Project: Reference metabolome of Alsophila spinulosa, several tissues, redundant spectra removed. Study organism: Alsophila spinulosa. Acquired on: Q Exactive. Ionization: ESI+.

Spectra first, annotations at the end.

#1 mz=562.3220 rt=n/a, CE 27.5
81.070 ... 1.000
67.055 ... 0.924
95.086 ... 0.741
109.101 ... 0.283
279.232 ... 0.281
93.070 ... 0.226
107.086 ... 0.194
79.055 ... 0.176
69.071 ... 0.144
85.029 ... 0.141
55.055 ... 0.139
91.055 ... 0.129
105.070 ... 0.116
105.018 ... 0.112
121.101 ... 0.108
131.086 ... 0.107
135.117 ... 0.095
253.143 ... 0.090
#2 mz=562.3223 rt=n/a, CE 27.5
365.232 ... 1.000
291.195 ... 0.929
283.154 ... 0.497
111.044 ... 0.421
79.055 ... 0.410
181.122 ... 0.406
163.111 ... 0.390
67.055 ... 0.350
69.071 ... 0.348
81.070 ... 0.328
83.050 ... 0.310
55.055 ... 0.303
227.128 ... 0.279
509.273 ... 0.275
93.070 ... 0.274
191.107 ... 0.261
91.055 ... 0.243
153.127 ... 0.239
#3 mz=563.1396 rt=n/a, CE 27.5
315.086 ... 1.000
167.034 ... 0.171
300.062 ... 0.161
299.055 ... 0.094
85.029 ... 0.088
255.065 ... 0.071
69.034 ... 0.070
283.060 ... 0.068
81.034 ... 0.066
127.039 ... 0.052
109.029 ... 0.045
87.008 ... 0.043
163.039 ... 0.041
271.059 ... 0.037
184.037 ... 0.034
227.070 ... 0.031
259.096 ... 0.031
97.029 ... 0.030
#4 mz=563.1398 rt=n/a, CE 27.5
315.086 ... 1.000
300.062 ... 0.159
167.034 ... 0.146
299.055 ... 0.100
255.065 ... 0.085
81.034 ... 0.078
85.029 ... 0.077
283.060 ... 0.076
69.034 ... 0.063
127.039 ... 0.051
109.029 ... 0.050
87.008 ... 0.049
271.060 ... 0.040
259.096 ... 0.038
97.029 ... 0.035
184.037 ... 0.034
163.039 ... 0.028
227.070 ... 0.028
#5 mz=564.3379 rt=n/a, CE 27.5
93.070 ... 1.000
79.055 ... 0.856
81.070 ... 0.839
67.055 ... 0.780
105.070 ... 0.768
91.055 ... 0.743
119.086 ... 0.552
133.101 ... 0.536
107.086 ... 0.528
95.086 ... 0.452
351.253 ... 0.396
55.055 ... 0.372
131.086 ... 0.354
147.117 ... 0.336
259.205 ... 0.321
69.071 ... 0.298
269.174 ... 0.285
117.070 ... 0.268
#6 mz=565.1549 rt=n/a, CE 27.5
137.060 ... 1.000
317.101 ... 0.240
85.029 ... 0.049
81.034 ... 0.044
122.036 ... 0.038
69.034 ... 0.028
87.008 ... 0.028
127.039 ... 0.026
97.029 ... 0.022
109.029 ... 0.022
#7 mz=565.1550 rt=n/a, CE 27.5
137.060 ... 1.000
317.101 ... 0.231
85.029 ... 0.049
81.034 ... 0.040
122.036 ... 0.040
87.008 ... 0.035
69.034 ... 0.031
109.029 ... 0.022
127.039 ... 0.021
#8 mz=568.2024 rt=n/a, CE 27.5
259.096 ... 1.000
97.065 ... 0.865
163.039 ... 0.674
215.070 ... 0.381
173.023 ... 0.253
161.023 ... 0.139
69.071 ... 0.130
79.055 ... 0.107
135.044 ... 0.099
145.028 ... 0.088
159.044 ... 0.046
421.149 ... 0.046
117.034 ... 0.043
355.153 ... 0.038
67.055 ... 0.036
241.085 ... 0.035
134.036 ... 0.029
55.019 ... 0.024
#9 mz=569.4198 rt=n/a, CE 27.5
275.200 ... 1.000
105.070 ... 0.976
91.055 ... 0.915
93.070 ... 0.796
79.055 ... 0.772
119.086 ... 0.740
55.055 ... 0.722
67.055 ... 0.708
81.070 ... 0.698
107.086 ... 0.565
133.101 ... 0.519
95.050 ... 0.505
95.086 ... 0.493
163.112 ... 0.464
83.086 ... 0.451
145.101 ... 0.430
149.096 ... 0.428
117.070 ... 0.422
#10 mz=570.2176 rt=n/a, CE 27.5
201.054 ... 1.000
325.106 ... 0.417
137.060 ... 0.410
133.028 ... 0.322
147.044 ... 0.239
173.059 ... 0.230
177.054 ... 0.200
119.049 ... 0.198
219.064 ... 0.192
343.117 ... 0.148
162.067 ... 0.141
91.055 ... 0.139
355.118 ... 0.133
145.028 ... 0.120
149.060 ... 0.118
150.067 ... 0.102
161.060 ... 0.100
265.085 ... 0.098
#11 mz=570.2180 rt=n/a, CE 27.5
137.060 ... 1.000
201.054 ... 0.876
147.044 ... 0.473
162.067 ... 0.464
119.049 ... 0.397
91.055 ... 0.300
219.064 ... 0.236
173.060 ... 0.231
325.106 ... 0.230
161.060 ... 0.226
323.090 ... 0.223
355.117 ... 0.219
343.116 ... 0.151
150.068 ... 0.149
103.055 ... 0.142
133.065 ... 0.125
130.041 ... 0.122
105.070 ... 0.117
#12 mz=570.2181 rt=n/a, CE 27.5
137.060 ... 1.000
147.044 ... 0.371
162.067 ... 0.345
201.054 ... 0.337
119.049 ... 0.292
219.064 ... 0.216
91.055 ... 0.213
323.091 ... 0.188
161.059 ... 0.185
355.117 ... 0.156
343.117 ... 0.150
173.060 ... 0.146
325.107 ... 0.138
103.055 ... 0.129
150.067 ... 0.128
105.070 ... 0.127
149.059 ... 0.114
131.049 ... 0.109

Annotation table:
1 (562.3220): C27H48NO11+; most likely C27H44O11 as [M+NH4]+. No structure assigned.
Annotated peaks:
55.055 C4H7+
67.055 C5H7+
69.071 C5H9+
79.055 C6H7+
81.070 C6H9+
85.029 C4H5O2+
91.055 C7H7+
93.070 C7H9+
95.086 C7H11+
105.018 C3H5O4+
105.070 C8H9+
107.086 C8H11+
109.101 C8H13+
121.101 C9H13+
131.086 C10H11+
135.117 C10H15+
253.143 C14H21O4+
279.232 C18H31O2+
2 (562.3223): C27H48NO11+; most likely C27H44O11 as [M+NH4]+. No structure assigned.
Annotated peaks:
55.055 C4H7+
67.055 C5H7+
69.071 C5H9+
79.055 C6H7+
81.070 C6H9+
83.050 C5H7O+
91.055 C7H7+
93.070 C7H9+
111.044 C6H7O2+
153.127 C10H17O+
163.111 C11H15O+
181.122 C11H17O2+
191.107 C12H15O2+
227.128 C12H19O4+
283.154 C15H23O5+
291.195 C18H27O3+
365.232 C21H33O5+
509.273 C27H41O9+ (loss of 2 H2O + NH3)
3 (563.1396): C26H27O14+; most likely C26H26O14 as [M+H]+. No structure assigned. (p = 0.91).
Annotated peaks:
69.034 C4H5O+
81.034 C5H5O+
85.029 C4H5O2+
87.008 C3H3O3+
109.029 C6H5O2+
127.039 C6H7O3+
163.039 C9H7O3+
167.034 C8H7O4+
255.065 C15H11O4+
283.060 C16H11O5+
299.055 C16H11O6+
300.062 C16H12O6+•
315.086 C17H15O6+
4 (563.1398): C26H27O14+; most likely C26H26O14 as [M+H]+. No structure assigned.
Annotated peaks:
69.034 C4H5O+
81.034 C5H5O+
85.029 C4H5O2+
87.008 C3H3O3+
109.029 C6H5O2+
127.039 C6H7O3+
167.034 C8H7O4+
255.065 C15H11O4+
271.060 C15H11O5+
283.060 C16H11O5+
299.055 C16H11O6+
300.062 C16H12O6+•
315.086 C17H15O6+
5 (564.3379): C27H50NO11+; most likely C27H46O11 as [M+NH4]+. No structure assigned. (p = 0.91).
Annotated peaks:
55.055 C4H7+
67.055 C5H7+
69.071 C5H9+
79.055 C6H7+
81.070 C6H9+
91.055 C7H7+
93.070 C7H9+
95.086 C7H11+
105.070 C8H9+
107.086 C8H11+
117.070 C9H9+
119.086 C9H11+
131.086 C10H11+
133.101 C10H13+
147.117 C11H15+
269.174 C15H25O4+
351.253 C21H35O4+
6 (565.1549): C26H29O14+; most likely C26H28O14 as [M+H]+. No structure assigned.
Annotated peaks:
81.034 C5H5O+
85.029 C4H5O2+
137.060 C8H9O2+
317.101 C17H17O6+
7 (565.1550): C26H29O14+; most likely C26H28O14 as [M+H]+. No structure assigned. (p = 0.97).
Annotated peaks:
81.034 C5H5O+
85.029 C4H5O2+
137.060 C8H9O2+
317.101 C17H17O6+
8 (568.2024): C26H34NO13+; most likely C26H30O13 as [M+NH4]+. No structure assigned. (p = 0.94).
Annotated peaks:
69.071 C5H9+
79.055 C6H7+
97.065 C6H9O+
117.034 C8H5O+
135.044 C8H7O2+
145.028 C9H5O2+
159.044 C10H7O2+
161.023 C9H5O3+
163.039 C9H7O3+
215.070 C13H11O3+
259.096 C15H15O4+
421.149 C21H25O9+
9 (569.4198): Composition C36H57O5+; not identified further.
Annotated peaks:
55.055 C4H7+
67.055 C5H7+
79.055 C6H7+
81.070 C6H9+
83.086 C6H11+
91.055 C7H7+
93.070 C7H9+
95.050 C6H7O+
95.086 C7H11+
105.070 C8H9+
107.086 C8H11+
117.070 C9H9+
119.086 C9H11+
133.101 C10H13+
145.101 C11H13+
149.096 C10H13O+
163.112 C11H15O+
275.200 C18H27O2+
10 (570.2176): C26H36NO13+; most likely C26H32O13 as [M+NH4]+. No structure assigned.
Chance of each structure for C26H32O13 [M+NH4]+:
COc1cc(C=CC(=O)O)ccc1OC(CO)C(O)c1ccc(OC2OC(CO)C(O)C(O)C2O)c(OC)c1: 8%
COc1cc(C(OC2OC(CO)C(O)C(O)C2O)C(CO)Oc2ccc(C=CC(=O)O)cc2OC)ccc1O (in silico): 5%
something else: 87%
Annotated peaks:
91.055 C7H7+
119.049 C8H7O+
133.028 C8H5O2+
137.060 C8H9O2+
145.028 C9H5O2+
147.044 C9H7O2+
149.060 C9H9O2+
150.067 C9H10O2+•
161.060 C10H9O2+
162.067 C10H10O2+•
173.059 C11H9O2+
177.054 C10H9O3+
201.054 C12H9O3+
219.064 C12H11O4+
265.085 C17H13O3+
343.117 C19H19O6+
11 (570.2180): C26H36NO13+; most likely C26H32O13 as [M+NH4]+. No structure assigned.
Chance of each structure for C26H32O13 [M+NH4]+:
COc1cc(C=CC(=O)O)ccc1OC(CO)C(O)c1ccc(OC2OC(CO)C(O)C(O)C2O)c(OC)c1: 8%
COc1cc(C(OC2OC(CO)C(O)C(O)C2O)C(CO)Oc2ccc(C=CC(=O)O)cc2OC)ccc1O (in silico): 5%
something else: 87%
Annotated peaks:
91.055 C7H7+
103.055 C8H7+
105.070 C8H9+
119.049 C8H7O+
130.041 C9H6O+•
133.065 C9H9O+
137.060 C8H9O2+
147.044 C9H7O2+
150.068 C9H10O2+•
161.060 C10H9O2+
162.067 C10H10O2+•
173.060 C11H9O2+
201.054 C12H9O3+
219.064 C12H11O4+
12 (570.2181): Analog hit: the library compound | COc1ccc(C(OC2OC(CO)C(O)C(O)C2O)C(CO)Oc2ccc(C=CCO)cc2OC)cc1O | [M+NH4]+ | delta +13.9793 | +O -H2. Ion C26H36NO13+, neutral C26H32O13. The link is tentative.
Annotated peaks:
91.055 C7H7+
103.055 C8H7+
105.070 C8H9+
119.049 C8H7O+
131.049 C9H7O+
137.060 C8H9O2+
147.044 C9H7O2+
149.059 C9H9O2+
161.059 C10H9O2+
162.067 C10H10O2+•
173.060 C11H9O2+
201.054 C12H9O3+
219.064 C12H11O4+
343.117 C19H19O6+
